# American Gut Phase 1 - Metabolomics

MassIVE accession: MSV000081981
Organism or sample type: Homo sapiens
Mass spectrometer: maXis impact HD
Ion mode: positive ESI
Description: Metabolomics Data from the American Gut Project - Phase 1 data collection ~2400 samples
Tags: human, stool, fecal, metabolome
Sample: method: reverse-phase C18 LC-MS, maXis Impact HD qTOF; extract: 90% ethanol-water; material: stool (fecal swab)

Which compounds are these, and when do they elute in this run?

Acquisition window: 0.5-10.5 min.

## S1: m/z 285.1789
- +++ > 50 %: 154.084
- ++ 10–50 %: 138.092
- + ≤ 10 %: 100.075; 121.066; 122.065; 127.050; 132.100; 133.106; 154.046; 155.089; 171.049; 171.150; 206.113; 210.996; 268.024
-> Composition C12H26N2NaO4+; not identified further. Confidence 0.96. Eluted at 0.6 min.
Fragment ions: 100.075 C5H10NO+; 154.046 C5H9NNaO3+; 154.084 C6H13NNaO2+; 171.150 C9H19N2O+

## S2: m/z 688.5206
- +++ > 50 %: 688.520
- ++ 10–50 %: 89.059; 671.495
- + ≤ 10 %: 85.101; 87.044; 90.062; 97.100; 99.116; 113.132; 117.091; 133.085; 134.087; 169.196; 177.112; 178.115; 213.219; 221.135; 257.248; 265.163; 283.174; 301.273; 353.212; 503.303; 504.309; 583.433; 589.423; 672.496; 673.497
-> Ion C34H74NO12+, likely [M+NH4]+ of C34H70O12; structure open. Likely class: Organooxygen compounds. Confidence 0.88. Eluted at 6.6 min.
Structure candidates for C34H70O12 [M+NH4]+, most likely first: CCCCCCCCCCCCOCCOCCOCCOCCOCCOCCOCCOCCOCCOCCOCCO 0.48; not listed 0.52
Fragment ions: 85.101 C6H13+; 87.044 C4H7O2+; 89.059 C4H9O2+; 113.132 C8H17+; 117.091 C6H13O2+; 133.085 C6H13O3+; 177.112 C8H17O4+; 257.248 C16H33O2+; 265.163 C12H25O6+; 283.174 C12H27O7+; 301.273 C18H37O3+; 671.495 C34H71O12+; 688.520 C34H74NO12+ (precursor)

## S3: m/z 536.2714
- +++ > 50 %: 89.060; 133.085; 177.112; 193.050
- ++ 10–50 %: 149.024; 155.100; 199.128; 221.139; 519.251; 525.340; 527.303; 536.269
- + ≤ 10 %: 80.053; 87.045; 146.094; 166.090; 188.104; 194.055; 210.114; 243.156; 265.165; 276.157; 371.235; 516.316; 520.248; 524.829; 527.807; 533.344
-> Ion C24H42NO12+, likely [M+NH4]+ of C24H38O12; structure open. Likely class: Benzene and substituted derivatives. Confidence 0.95. Eluted at 3.7 min.
Structure candidates for C24H38O12 [M+NH4]+, most likely first: O=C(O)c1ccccc1C(=O)OCCOCCOCCOCCOCCOCCOCCOCCO (in silico) 0.19; O=C(OCCOCCOCCOCCO)c1ccccc1C(=O)OCCOCCOCCOCCO 0.05; not listed 0.76
Fragment ions: 87.045 C4H7O2+; 89.060 C4H9O2+; 133.085 C6H13O3+; 149.024 C8H5O3+; 177.112 C8H17O4+; 193.050 C10H9O4+; 536.269 C24H42NO12+ (precursor)

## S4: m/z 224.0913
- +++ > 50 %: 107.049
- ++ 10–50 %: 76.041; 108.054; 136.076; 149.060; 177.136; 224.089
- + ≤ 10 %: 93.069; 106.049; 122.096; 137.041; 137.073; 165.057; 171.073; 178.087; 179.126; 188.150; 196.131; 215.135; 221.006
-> Ion C11H14NO4+, likely [M+H]+ of C11H13NO4; structure open. Confidence 0.92. Eluted at 2.5 min.
Structure candidates for C11H13NO4 [M+H]+, most likely first: 2-[3-(4-hydroxyphenyl)propanoylamino]acetic acid, O=C(O)CNC(=O)CCc1ccc(O)cc1 0.39; not listed 0.61
Fragment ions: 93.069 C7H9+; 106.049 C3H8NO3+; 107.049 C7H7O+; 122.096 C8H12N+; 136.076 C8H10NO+; 149.060 C9H9O2+; 224.089 C11H14NO4+ (precursor)

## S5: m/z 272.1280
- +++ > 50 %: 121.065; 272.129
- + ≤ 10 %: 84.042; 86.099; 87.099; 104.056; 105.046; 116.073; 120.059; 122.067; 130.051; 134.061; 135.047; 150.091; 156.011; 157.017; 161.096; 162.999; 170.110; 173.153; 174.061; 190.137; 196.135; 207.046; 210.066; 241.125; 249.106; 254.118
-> Composition C16H18NO3+; not identified further. Confidence 0.99. Eluted at 2.7 min.
Fragment ions: 121.065 C8H9O+; 161.096 C11H13O+; 254.118 C16H16NO2+; 272.129 C16H18NO3+ (precursor)

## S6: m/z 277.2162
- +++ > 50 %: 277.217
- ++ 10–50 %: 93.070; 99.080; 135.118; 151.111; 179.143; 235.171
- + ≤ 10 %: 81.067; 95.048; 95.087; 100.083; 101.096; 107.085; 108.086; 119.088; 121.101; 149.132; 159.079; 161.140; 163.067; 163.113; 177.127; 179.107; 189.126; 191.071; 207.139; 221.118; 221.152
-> Composition C18H29O2+; not identified further. Confidence 1.00. Eluted at 6.2 min.
Fragment ions: 93.070 C7H9+; 95.048 C6H7O+; 99.080 C6H11O+; 101.096 C6H13O+; 107.085 C8H11+; 121.101 C9H13+; 135.118 C10H15+; 149.132 C11H17+; 151.111 C10H15O+; 177.127 C12H17O+; 179.143 C12H19O+; 207.139 C13H19O2+; 277.217 C18H29O2+ (precursor)

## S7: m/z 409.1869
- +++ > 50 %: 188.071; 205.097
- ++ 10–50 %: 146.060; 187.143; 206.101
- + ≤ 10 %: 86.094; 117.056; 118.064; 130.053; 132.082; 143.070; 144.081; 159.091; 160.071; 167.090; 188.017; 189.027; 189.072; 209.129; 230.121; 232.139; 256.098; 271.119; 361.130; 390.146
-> Composition C22H25N4O4+; not identified further. Likely class: Indoles and derivatives. Confidence 0.99. Eluted at 2.3 min.
Fragment ions: 144.081 C10H10N+; 146.060 C9H8NO+; 188.071 C11H10NO2+; 205.097 C11H13N2O2+

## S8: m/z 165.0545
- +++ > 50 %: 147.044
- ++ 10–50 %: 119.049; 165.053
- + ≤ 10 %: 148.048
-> Composition C9H9O3+; not identified further. Likely class: Cinnamic acids and derivatives. Confidence 1.00. Eluted at 3.0 min.
Fragment ions: 119.049 C8H7O+; 147.044 C9H7O2+; 165.053 C9H9O3+ (precursor)

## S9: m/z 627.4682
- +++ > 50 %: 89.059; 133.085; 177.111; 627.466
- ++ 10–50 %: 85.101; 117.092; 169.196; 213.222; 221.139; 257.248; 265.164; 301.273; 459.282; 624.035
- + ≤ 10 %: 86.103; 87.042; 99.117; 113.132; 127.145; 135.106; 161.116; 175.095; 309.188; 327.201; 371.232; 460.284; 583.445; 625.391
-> Ion C32H67O11+, likely [M+H]+ of C32H66O11; structure open. Likely class: Organooxygen compounds. Confidence 0.95. Eluted at 6.6 min.
Structure candidates for C32H66O11 [M+H]+, most likely first: CCCCCCCCCCCCOCCOCCOCCOCCOCCOCCOCCOCCOCCOCCO 0.46; not listed 0.54
Fragment ions: 85.101 C6H13+; 89.059 C4H9O2+; 99.117 C7H15+; 113.132 C8H17+; 117.092 C6H13O2+; 133.085 C6H13O3+; 161.116 C8H17O3+; 169.196 C12H25+; 213.222 C14H29O+; 221.139 C10H21O5+; 265.164 C12H25O6+; 301.273 C18H37O3+; 327.201 C14H31O8+; 627.466 C32H67O11+ (precursor)

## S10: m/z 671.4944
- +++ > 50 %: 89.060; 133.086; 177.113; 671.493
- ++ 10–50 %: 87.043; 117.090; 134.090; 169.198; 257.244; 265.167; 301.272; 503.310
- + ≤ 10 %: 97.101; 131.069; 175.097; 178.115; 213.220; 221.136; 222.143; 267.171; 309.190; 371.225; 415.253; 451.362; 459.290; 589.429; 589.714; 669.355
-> Ion C34H71O12+, likely [M+H]+ of C34H70O12; structure open. Likely class: Organooxygen compounds. Confidence 0.93. Eluted at 6.6 min.
Structure candidates for C34H70O12 [M+H]+, most likely first: CCCCCCCCCCCCOCCOCCOCCOCCOCCOCCOCCOCCOCCOCCOCCO 0.45; not listed 0.55
Fragment ions: 87.043 C4H7O2+; 89.060 C4H9O2+; 97.101 C7H13+; 117.090 C6H13O2+; 133.086 C6H13O3+; 175.097 C8H15O4+; 177.113 C8H17O4+; 213.220 C14H29O+; 301.272 C18H37O3+; 309.190 C14H29O7+; 415.253 C18H39O10+; 451.362 C24H51O7+; 589.429 C32H61O9+; 671.493 C34H71O12+ (precursor)

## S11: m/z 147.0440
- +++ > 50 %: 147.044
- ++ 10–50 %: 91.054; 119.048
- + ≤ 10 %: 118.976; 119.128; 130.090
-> Composition C9H7O2+; not identified further. This ion alone may not settle the call. Confidence 0.98. Eluted at 2.9 min.
Fragment ions: 91.054 C7H7+; 119.048 C8H7O+; 147.044 C9H7O2+ (precursor)

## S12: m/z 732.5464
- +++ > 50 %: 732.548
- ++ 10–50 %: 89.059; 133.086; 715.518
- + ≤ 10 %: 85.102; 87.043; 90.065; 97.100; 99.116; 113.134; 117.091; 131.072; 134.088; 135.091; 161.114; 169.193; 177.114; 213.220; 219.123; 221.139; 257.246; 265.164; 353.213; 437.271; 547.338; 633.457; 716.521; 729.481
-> Composition C36H78NO13+; not identified further. Likely class: Organooxygen compounds. Confidence 0.97. Eluted at 6.6 min.
Fragment ions: 85.102 C6H13+; 87.043 C4H7O2+; 89.059 C4H9O2+; 97.100 C7H13+; 99.116 C7H15+; 117.091 C6H13O2+; 133.086 C6H13O3+; 177.114 C11H15NO+•; 213.220 C14H29O+; 219.123 C10H19O5+; 221.139 C10H21O5+; 257.246 C16H33O2+; 265.164 C12H25O6+; 633.457 C34H65O10+; 715.518 C36H75O13+; 732.548 C36H78NO13+ (precursor)

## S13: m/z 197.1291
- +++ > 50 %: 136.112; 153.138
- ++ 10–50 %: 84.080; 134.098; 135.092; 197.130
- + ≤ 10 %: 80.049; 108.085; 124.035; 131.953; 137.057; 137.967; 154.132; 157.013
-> Composition C10H17N2O2+; not identified further. Confidence 0.99. Eluted at 2.7 min.
Fragment ions: 80.049 C5H6N+; 84.080 C5H10N+; 135.092 C8H11N2+; 136.112 C9H14N+; 153.138 C9H17N2+; 197.130 C10H17N2O2+ (precursor)

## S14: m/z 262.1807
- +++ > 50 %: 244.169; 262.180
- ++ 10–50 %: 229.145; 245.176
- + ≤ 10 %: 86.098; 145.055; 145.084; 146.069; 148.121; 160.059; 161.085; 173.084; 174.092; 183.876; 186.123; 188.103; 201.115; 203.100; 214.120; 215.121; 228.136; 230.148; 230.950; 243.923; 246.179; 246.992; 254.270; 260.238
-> Ion C16H24NO2+, likely [M+H]+ of C16H23NO2; structure open. Confidence 0.93. Eluted at 5.7 min.
Fragment ions: 229.145 C15H19NO+•; 244.169 C16H22NO+; 245.176 C16H23NO+•; 262.180 C16H24NO2+ (precursor)

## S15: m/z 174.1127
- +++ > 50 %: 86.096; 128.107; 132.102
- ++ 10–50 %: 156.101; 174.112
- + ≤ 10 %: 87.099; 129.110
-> Level 2: N-acetyl-l-leucine | C8H15NO3 | [M+H]+ | CC(=O)NC(CC(C)C)C(=O)O Isomers are not excluded. Belongs to Organic acids and derivatives > Carboxylic acids and derivatives. Eluted at 2.8 min.
Fragment ions: 86.096 C5H12N+; 128.107 C7H14NO+; 132.102 C6H14NO2+; 174.112 C8H16NO3+ (precursor)

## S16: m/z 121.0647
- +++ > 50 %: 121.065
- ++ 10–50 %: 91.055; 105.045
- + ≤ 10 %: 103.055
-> Composition C8H9O+; not identified further. Confidence 1.00. Eluted at 2.1 min.
Fragment ions: 91.055 C7H7+; 103.055 C8H7+; 121.065 C8H9O+ (precursor)

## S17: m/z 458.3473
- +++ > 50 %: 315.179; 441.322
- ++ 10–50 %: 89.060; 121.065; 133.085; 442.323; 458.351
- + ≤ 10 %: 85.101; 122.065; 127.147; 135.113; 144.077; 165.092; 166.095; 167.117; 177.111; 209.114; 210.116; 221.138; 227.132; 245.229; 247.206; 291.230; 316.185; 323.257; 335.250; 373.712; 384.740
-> Ion C25H48NO6+, likely [M+NH4]+ of C25H44O6; structure open. Likely class: Benzene and substituted derivatives. Confidence 0.96. Eluted at 6.5 min.
Structure candidates for C25H44O6 [M+NH4]+, most likely first: CCCCCCC(C)(C)c1ccc(OCCOCCOCCOCCOCCO)cc1 0.50; CCCCCCCCCc1ccc(OCCOCCOCCOCCOCCO)cc1 0.06; CCC(C)CCC(CC)c1ccc(OCCOCCOCCOCCOCCO)cc1 0.04; CCCCCC(C)(CC)c1ccc(OCCOCCOCCOCCOCCO)cc1 0.04; not listed 0.36
Fragment ions: 85.101 C6H13+; 121.065 C8H9O+; 127.147 C9H19+; 165.092 C10H13O2+; 247.206 C17H27O+; 315.179 C16H27O6+; 441.322 C25H45O6+; 458.351 C25H48NO6+ (precursor)

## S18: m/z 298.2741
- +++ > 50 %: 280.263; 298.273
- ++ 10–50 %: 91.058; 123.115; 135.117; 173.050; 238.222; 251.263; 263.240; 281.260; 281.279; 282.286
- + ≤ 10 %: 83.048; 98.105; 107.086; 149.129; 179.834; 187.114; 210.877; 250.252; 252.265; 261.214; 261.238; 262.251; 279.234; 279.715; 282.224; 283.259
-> Composition C18H36NO2+; not identified further. Confidence 0.99. Eluted at 5.5 min.
Structure candidates for C18H35NO2 [M+H]+, most likely first: Cassine, CC(=O)CCCCCCCCCCC1CCC(O)C(C)N1 0.14; not listed 0.86
Fragment ions: 83.048 C5H7O+; 107.086 C8H11+; 135.117 C10H15+; 250.252 C17H32N+; 280.263 C18H34NO+; 298.273 C18H36NO2+ (precursor)

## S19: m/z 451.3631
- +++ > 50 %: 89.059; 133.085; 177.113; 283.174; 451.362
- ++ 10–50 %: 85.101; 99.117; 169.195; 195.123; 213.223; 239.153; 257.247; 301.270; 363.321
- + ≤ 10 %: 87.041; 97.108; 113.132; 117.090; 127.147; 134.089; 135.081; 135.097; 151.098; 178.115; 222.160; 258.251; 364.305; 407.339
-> Ion C24H51O7+, likely [M+H]+ of C24H50O7; structure open. Likely class: Organooxygen compounds. Confidence 0.97. Eluted at 6.7 min.
Structure candidates for C24H50O7 [M+H]+, most likely first: Hexaethylene glycol monododecyl ether, CCCCCCCCCCCCOCCOCCOCCOCCOCCOCCO 0.46; not listed 0.54
Fragment ions: 85.101 C6H13+; 99.117 C7H15+; 113.132 C8H17+; 127.147 C9H19+; 135.081 C9H11O+; 169.195 C12H25+; 195.123 C8H19O5+; 257.247 C16H33O2+; 283.174 C12H27O7+; 451.362 C24H51O7+ (precursor)

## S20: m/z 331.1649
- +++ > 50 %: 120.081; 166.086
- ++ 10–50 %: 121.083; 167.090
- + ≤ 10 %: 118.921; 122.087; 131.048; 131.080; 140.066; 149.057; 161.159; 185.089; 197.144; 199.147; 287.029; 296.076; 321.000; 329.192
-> Level 2: Phenylalanine | C9H11NO2 | [2M+H]+ | NC(Cc1ccccc1)C(=O)O. Class: Organic acids and derivatives > Carboxylic acids and derivatives. Eluted at 1.3 min.
Fragment ions: 120.081 C8H10N+ phenylalanine immonium; 166.086 C9H12NO2+

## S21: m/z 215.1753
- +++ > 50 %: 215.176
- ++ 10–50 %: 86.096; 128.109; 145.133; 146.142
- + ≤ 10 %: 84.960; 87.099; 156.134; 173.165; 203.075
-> Ion C11H23N2O2+, likely [M+H]+ of C11H22N2O2; structure open. Likely class: Carboxylic acids and derivatives. Confidence 0.98. Eluted at 2.8 min.
Structure candidates for C11H22N2O2 [M+H]+, most likely first: CCCC(=O)NCCCCCNC(C)=O (in silico) 0.20; not listed 0.80
Fragment ions: 86.096 C5H12N+; 145.133 C7H17N2O+; 173.165 C9H21N2O+; 215.176 C11H23N2O2+ (precursor)
